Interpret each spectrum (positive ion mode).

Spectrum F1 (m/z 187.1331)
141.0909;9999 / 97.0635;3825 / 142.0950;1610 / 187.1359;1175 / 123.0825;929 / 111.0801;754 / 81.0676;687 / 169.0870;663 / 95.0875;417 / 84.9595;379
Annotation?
Main product ions: 141.0909 C8H13O2+, 111.0801 C7H11O+. Ion C10H19O3+, likely [M+H]+ of C10H18O3; structure open. Retention time: 2.9 min.

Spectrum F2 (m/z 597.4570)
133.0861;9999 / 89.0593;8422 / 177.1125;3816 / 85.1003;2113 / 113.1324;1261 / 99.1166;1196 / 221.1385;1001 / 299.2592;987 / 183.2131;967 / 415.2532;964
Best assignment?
Fragment formulas: 177.1125 C8H17O4+, 133.0861 C6H13O3+, 89.0593 C4H9O2+, 85.1003 C6H13+. Ion C31H65O10+, likely [M+H]+ of C31H64O10; structure open. Likely class: Organooxygen compounds. Retention time: 6.0 min.
Possible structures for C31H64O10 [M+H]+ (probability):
  26% CCCCCCCCCCCCCOCCOCCOCCOCCOCCOCCOCCOCCOCCO
  4% CC(C)CCCCCCCCCCOCCOCCOCCOCCOCCOCCOCCOCCOCCO
  3% CCCCCCCCCCC(C)COCCOCCOCCOCCOCCOCCOCCOCCOCCO
  67% none of these

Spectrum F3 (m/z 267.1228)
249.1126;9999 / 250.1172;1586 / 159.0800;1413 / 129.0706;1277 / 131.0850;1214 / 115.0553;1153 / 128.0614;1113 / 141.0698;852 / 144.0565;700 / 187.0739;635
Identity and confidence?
Main product ions: 249.1126 C14H17O4+, 159.0800 C11H11O+. Ion C14H19O5+, likely [M+H]+ of C14H18O5; structure open. Retention time: 2.8 min.

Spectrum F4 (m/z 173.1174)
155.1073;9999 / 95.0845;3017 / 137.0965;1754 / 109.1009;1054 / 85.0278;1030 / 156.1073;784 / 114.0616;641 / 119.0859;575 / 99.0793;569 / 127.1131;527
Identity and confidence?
Ion C9H17O3+, likely [M+H]+ of C9H16O3; structure open. Retention time: 3.3 min.
Possible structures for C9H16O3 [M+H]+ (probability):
  20% 4-oxononanoic acid, CCCCCC(=O)CCC(=O)O
  6% 6-(2-hydroxybutyl)oxan-2-one, CCC(O)CC1CCCC(=O)O1
  74% none of these

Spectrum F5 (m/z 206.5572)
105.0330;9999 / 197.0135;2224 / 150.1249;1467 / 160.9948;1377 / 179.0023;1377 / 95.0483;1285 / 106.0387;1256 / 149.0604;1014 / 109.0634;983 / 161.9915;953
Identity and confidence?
Not annotated. Retention time: 4.7 min.

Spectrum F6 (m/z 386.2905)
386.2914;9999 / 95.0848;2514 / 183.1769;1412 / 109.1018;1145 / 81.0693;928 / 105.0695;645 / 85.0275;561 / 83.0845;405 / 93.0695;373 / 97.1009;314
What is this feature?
Peaks explained: 109.1018 C8H13+, 105.0695 C8H9+, 95.0848 C7H11+, 81.0693 C6H9+. Ion formula C21H40NO5+; adduct and structure open. Retention time: 3.9 min.

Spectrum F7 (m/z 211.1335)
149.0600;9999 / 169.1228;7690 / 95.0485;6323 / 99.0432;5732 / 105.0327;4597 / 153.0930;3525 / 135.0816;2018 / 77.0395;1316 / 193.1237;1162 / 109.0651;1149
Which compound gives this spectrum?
Peaks explained: 169.1228 C10H17O2+, 149.0600 C9H9O2+. Ion C12H19O3+, likely [M+H]+ of C12H18O3; structure open. Retention time: 2.8 min.

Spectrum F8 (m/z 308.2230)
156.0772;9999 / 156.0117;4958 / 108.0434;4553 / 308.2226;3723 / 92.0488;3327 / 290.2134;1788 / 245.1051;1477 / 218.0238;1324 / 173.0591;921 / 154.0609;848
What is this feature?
Assigned ions: 108.0434 C6H6NO+, 92.0488 C6H6N+. Ion C18H30NO3+, likely [M+H]+ of C18H29NO3; structure open. Retention time: 3.2 min.

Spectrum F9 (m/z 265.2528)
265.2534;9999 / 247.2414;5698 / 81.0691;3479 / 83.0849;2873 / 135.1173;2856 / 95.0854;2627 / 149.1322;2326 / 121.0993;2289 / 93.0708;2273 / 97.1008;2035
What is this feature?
Assigned ions: 247.2414 C18H31+, 135.1173 C10H15+, 83.0849 C6H11+, 81.0691 C6H9+. Ion formula C18H33O+; adduct and structure open. Likely class: Fatty Acyls. Retention time: 5.8 min.

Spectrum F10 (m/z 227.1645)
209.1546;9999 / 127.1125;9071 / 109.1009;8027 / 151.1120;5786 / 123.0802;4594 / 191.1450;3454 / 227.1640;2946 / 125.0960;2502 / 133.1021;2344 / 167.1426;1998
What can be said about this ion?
Main product ions: 209.1546 C13H21O2+, 151.1120 C10H15O+, 127.1125 C8H15O+, 109.1009 C8H13+. Ion C13H23O3+, likely [M+H]+ of C13H22O3; structure open. Retention time: 2.9 min.
Possible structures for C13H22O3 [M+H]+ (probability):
  19% 6,6-dimethyl-2,5,10-undecanetrione, CC(=O)CCCC(C)(C)C(=O)CCC(C)=O
  81% none of these

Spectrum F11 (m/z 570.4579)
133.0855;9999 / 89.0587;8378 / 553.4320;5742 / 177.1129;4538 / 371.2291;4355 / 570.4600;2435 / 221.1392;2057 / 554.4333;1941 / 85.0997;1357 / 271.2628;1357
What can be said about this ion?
Peaks explained: 133.0855 C6H13O3+, 89.0587 C4H9O2+. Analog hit: Polidocanol | CCCCCCCCCCCCOCCOCCOCCOCCOCCOCCOCCOCCOCCO | [M+NH4]+ | delta -30.0106 | -CH2O. 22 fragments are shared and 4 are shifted. That gives C29H60O9 ([M+NH4]+). Treat the relationship as a lead only. Retention time: 6.2 min.

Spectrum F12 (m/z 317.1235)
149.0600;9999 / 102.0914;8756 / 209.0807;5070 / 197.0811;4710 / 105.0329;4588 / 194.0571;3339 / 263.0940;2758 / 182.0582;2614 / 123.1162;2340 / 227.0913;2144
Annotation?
Peaks explained: 209.0807 C11H13O4+, 197.0811 C10H13O4+, 149.0600 C9H9O2+, 105.0329 C7H5O+. Ion C14H21O8+, likely [M+H]+ of C14H20O8; structure open. Retention time: 2.7 min.

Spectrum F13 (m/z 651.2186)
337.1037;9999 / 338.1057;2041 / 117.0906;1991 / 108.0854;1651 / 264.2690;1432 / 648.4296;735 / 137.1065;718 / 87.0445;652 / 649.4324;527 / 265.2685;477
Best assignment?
Fragment formulas: 337.1037 C18H18NaO5+, 117.0906 C6H13O2+, 87.0445 C4H7O2+. Ion formula C36H36NaO10+; adduct and structure open. Retention time: 7.6 min.

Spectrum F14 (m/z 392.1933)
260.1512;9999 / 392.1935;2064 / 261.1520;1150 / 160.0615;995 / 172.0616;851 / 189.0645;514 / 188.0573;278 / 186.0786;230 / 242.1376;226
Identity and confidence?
Main product ions: 172.0616 C8H6N5+, 160.0615 C7H6N5+. Ion C18H26N5O5+, likely [M+H]+ of C18H25N5O5; structure open. Likely class: Purine nucleosides. Retention time: 2.9 min.
Possible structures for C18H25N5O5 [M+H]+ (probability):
  19% CCCCCC(O)c1cnc2c3ncn(C4OC(CO)C(O)C4O)c3ncn12 (in silico)
  12% CCCCCC(O)C#Cc1nc(N)c2ncn(C3OC(CO)C(O)C3O)c2n1
  69% none of these

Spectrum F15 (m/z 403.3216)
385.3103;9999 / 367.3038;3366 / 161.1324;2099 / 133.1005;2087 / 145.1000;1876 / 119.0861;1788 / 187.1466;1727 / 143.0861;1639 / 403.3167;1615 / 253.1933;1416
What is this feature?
Main product ions: 385.3103 C26H41O2+, 161.1324 C12H17+, 145.1000 C11H13+, 133.1005 C10H13+. Ion formula C26H43O3+; adduct and structure open. Retention time: 3.8 min.

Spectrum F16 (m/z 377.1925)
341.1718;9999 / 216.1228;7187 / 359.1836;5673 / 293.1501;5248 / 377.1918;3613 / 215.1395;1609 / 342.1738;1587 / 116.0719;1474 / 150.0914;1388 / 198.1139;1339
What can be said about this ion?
Fragment formulas: 341.1718 C16H25N2O6+, 293.1501 C15H21N2O4+, 216.1228 C10H18NO4+, 215.1395 C10H19N2O3+, 150.0914 C9H12NO+. Ion C16H29N2O8+, likely [M+H]+ of C16H28N2O8; structure open. Likely class: Carboxylic acids and derivatives. Retention time: 2.5 min.
Possible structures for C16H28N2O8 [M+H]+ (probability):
  14% CC(C)C(NCC(=O)C(O)C(O)C(O)CO)C(=O)N1CCCC1C(=O)O (in silico)
  86% none of these

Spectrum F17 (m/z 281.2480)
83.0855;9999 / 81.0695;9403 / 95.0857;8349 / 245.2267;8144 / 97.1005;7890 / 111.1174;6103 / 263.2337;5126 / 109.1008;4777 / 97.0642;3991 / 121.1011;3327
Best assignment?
Assigned ions: 245.2267 C18H29+, 111.1174 C8H15+, 97.1005 C7H13+, 95.0857 C7H11+, 83.0855 C6H11+, 81.0695 C6H9+. Ion formula C18H33O2+; adduct and structure open. Likely class: Fatty Acyls. Retention time: 5.4 min.

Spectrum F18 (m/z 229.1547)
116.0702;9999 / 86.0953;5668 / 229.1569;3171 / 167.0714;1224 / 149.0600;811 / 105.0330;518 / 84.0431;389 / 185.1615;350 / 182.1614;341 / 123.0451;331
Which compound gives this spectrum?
Peaks explained: 116.0702 C5H10NO2+, 105.0330 C7H5O+, 86.0953 C5H12N+. Ion C11H21N2O3+, likely [M+H]+ of C11H20N2O3; structure open. Likely class: Carboxylic acids and derivatives. Retention time: 2.6 min.
Possible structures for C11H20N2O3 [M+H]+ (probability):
  19% H-Ile-Pro-OH, CCC(C)C(N)C(=O)N1CCCC1C(=O)O
  8% Leucylproline, CC(C)CC(N)C(=O)N1CCCC1C(=O)O
  73% none of these

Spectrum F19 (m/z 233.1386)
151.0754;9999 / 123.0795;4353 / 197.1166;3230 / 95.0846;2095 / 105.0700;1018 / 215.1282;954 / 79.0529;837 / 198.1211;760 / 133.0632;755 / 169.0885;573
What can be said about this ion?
Fragments: 197.1166 C11H17O3+, 151.0754 C9H11O2+, 123.0795 C8H11O+. Ion C11H21O5+, likely [M+H]+ of C11H20O5; structure open. Retention time: 3.0 min.

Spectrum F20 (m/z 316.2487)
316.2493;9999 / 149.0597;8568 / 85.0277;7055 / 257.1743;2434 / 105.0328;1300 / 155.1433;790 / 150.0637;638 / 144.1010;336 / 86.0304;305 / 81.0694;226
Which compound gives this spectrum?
Peaks explained: 257.1743 C14H25O4+, 149.0597 C9H9O2+, 85.0277 C4H5O2+. [M+H]+ of CAR 10:0, C17H33NO4 (rule-based lipid annotation). The spectrum gives chain length, not branching or attachment site. Retention time: 3.6 min.

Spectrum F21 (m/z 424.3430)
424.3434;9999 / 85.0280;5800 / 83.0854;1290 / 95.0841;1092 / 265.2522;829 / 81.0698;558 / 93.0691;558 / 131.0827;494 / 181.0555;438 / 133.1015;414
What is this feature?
Main product ions: 265.2522 C18H33O+, 85.0280 C4H5O2+, 83.0854 C6H11+. Ion formula C25H46NO4+; adduct and structure open. Retention time: 5.1 min.

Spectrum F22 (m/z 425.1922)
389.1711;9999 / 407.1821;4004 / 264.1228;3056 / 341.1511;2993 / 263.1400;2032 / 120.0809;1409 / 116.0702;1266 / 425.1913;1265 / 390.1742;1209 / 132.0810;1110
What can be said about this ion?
Assigned ions: 407.1821 C20H27N2O7+, 389.1711 C20H25N2O6+, 264.1228 C14H18NO4+. Ion C20H29N2O8+, likely [M+H]+ of C20H28N2O8; structure open. Retention time: 2.7 min.
Possible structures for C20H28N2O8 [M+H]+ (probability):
  19% O=C(CNC(Cc1ccccc1)C(=O)N1CCCC1C(=O)O)C(O)C(O)C(O)CO (in silico)
  4% O=C(O)C1CCCN1C(=O)C(Cc1ccccc1)NCC1(O)OC(CO)C(O)C1O (in silico)
  77% none of these

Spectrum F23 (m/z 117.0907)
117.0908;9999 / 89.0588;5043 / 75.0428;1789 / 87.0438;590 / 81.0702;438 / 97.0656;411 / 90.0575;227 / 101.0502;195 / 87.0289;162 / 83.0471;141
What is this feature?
Peaks explained: 89.0588 C4H9O2+, 87.0438 C4H7O2+, 81.0702 C6H9+. Ion C6H13O2+, likely [M+H]+ of C6H12O2; structure open. Likely class: Fatty Acyls. Retention time: 3.2 min.
Possible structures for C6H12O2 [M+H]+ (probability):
  37% hexanoate, CCCCCC(=O)O
  7% 4-Methylvaleric acid, CC(C)CCC(=O)O
  4% 2-Methylvaleric Acid, CCCC(C)C(=O)O
  3% 2,2-dimethylbutyric acid, CCC(C)(C)C(=O)O
  3% 2-ethylbutyric acid, CCC(CC)C(=O)O
  46% none of these

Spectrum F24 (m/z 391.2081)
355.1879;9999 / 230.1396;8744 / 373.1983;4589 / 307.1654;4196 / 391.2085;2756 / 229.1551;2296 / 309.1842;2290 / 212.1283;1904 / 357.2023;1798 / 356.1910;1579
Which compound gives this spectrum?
Fragment formulas: 373.1983 C17H29N2O7+, 355.1879 C17H27N2O6+, 230.1396 C11H20NO4+. Ion C17H31N2O8+, likely [M+H]+ of C17H30N2O8; structure open. Likely class: Carboxylic acids and derivatives. Retention time: 2.6 min.
Possible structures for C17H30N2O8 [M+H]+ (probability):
  17% CC(C)CC(NCC(=O)C(O)C(O)C(O)CO)C(=O)N1CCCC1C(=O)O (in silico)
  3% CCC(C)C(NCC(=O)C(O)C(O)C(O)CO)C(=O)N1CCCC1C(=O)O (in silico)
  80% none of these

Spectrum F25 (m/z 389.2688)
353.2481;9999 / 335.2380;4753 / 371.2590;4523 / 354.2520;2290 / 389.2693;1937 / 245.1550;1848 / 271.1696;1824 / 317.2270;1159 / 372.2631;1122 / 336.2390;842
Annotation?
Assigned ions: 371.2590 C24H35O3+, 353.2481 C24H33O2+, 335.2380 C24H31O+, 317.2270 C24H29+, 271.1696 C18H23O2+. Ion formula C24H37O4+; adduct and structure open. Likely class: Steroids and steroid derivatives. Retention time: 3.6 min.

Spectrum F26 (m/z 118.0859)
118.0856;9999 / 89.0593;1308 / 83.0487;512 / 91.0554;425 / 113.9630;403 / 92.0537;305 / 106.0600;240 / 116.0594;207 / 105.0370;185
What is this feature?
Fragment formulas: 89.0593 C4H9O2+, 83.0487 C5H7O+. Ion formula C5H12NO2+; adduct and structure open. Retention time: 3.3 min.

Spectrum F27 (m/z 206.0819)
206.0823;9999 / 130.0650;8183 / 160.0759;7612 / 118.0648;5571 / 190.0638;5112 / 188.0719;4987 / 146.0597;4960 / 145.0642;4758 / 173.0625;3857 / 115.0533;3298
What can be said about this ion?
Fragment formulas: 160.0759 C10H10NO+, 130.0650 C9H8N+. Level 3: C11H11NO3 | [M+H]+ | Indolelactic acid or isomer | O=C(O)C(O)Cc1c[nH]c2ccccc12. Compound class: Organoheterocyclic compounds > Indoles and derivatives. Retention time: 2.9 min.

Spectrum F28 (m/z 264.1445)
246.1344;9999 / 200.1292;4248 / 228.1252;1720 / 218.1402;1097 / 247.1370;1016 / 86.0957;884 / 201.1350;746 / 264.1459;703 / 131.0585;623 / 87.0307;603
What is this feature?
Ion C11H22NO6+, likely [M+H]+ of C11H21NO6; structure open. Retention time: 0.6 min.
Possible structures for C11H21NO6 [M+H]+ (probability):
  19% CC(C)CC(NCC(=O)C(O)C(O)CO)C(=O)O
  11% CC(C)CC(NCC1(O)OCC(O)C1O)C(=O)O (in silico)
  4% CCC(C)C(NCC(=O)C(O)C(O)CO)C(=O)O
  66% none of these

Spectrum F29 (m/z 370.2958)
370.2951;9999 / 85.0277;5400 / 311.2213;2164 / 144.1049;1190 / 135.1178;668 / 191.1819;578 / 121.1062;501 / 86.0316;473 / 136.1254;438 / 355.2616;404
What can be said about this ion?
Peaks explained: 311.2213 C18H31O4+, 85.0277 C4H5O2+. Ion formula C21H40NO4+; adduct and structure open. Retention time: 4.4 min.

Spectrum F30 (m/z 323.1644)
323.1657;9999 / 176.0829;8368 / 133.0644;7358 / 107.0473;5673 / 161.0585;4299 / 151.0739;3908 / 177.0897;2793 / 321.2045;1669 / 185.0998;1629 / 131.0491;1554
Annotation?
Main product ions: 177.0897 C11H13O2+, 161.0585 C10H9O2+, 133.0644 C9H9O+. Ion formula C21H23O3+; adduct and structure open. Retention time: 4.5 min.

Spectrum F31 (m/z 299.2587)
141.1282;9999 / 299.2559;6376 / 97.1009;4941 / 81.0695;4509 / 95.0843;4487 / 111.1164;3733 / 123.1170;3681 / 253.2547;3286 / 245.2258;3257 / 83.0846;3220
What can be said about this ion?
Fragment formulas: 141.1282 C9H17O+, 97.1009 C7H13+. Ion formula C18H35O3+; adduct and structure open. Retention time: 6.0 min.

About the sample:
Organism: Homo sapiens
Instrument: maXis
Study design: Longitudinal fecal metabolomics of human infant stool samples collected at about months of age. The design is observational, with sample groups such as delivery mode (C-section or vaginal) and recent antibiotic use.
Extract: 90% EtOH
Clinical group: vaginal birth
Treatment: antibiotic use within <6 months
Material: stool
Data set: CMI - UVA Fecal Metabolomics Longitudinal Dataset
